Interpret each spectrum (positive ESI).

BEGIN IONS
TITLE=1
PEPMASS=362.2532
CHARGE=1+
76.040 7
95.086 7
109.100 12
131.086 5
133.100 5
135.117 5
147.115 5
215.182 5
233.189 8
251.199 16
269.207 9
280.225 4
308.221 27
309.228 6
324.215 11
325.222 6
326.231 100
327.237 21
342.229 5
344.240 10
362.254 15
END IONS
Ion C18H36NO6+, likely [M+H]+ of C18H35NO6; structure open. Class: Carboxylic acids and derivatives. (p = 0.95). RT = 204 s.
Candidates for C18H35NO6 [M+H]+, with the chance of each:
- O=C(O)CNC(=O)CCCCCCCC(O)C(O)CCCCCCO (in silico) (17%)
- other (83%)
Peaks:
- 362.254 C18H36NO6+ (precursor)
- 326.231 C18H32NO4+ (loss of 2 H2O)
- 309.228 C15H33O6+ (loss of C3H3N)
- 308.221 C18H30NO3+ (loss of 3 H2O)
- 251.199 C16H27O2+
- 233.189 C16H25O+
- 135.117 C10H15+
- 131.086 C10H11+
- 109.100 C8H13+
- 95.086 C7H11+
- 76.040 C2H6NO2+

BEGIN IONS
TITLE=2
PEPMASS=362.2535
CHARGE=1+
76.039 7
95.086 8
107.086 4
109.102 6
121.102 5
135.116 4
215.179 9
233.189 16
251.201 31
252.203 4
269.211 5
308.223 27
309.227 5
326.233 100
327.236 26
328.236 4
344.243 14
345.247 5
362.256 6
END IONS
Ion C18H36NO6+, likely [M+H]+ of C18H35NO6; structure open. Class: Carboxylic acids and derivatives. (p = 0.97). RT = 208 s.
Candidates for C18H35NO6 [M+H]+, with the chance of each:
- O=C(O)CNC(=O)CCCCCCCC(O)C(O)CCCCCCO (in silico) (17%)
- other (83%)
Peaks:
- 362.256 C18H36NO6+ (precursor)
- 344.243 C18H34NO5+ (loss of H2O)
- 326.233 C18H32NO4+ (loss of 2 H2O)
- 308.223 C18H30NO3+ (loss of 3 H2O)
- 269.211 C16H29O3+ (loss of C2H7NO3)
- 251.201 C16H27O2+
- 233.189 C16H25O+
- 215.179 C16H23+
- 135.116 C10H15+
- 121.102 C9H13+
- 107.086 C8H11+
- 95.086 C7H11+
- 76.039 C2H6NO2+

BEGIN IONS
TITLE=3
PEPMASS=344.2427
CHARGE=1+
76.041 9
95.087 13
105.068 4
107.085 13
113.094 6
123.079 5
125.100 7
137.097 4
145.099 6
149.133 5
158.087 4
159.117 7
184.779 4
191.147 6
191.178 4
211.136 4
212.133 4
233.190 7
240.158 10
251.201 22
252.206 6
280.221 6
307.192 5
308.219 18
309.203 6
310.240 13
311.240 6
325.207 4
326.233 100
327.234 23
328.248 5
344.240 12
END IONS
Composition C18H34NO5+; not identified further. (p = 0.94). RT = 240 s.
Peaks:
- 344.240 C18H34NO5+ (precursor)
- 326.233 C18H32NO4+ (loss of H2O)
- 251.201 C16H27O2+ (loss of C2H7NO3)
- 240.158 C13H22NO3+
- 233.190 C16H25O+
- 191.178 C14H23+
- 159.117 C12H15+
- 149.133 C11H17+
- 137.097 C9H13O+
- 107.085 C8H11+

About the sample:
Sample origin: Homo sapiens
Acquired on: maXis
Preparation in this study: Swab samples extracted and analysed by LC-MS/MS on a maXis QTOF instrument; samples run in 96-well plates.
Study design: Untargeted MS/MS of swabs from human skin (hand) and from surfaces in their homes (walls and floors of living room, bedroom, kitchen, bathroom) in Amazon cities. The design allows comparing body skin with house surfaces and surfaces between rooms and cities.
Material: skin of right hand
Project: Amazon skin and environmental samples
Repository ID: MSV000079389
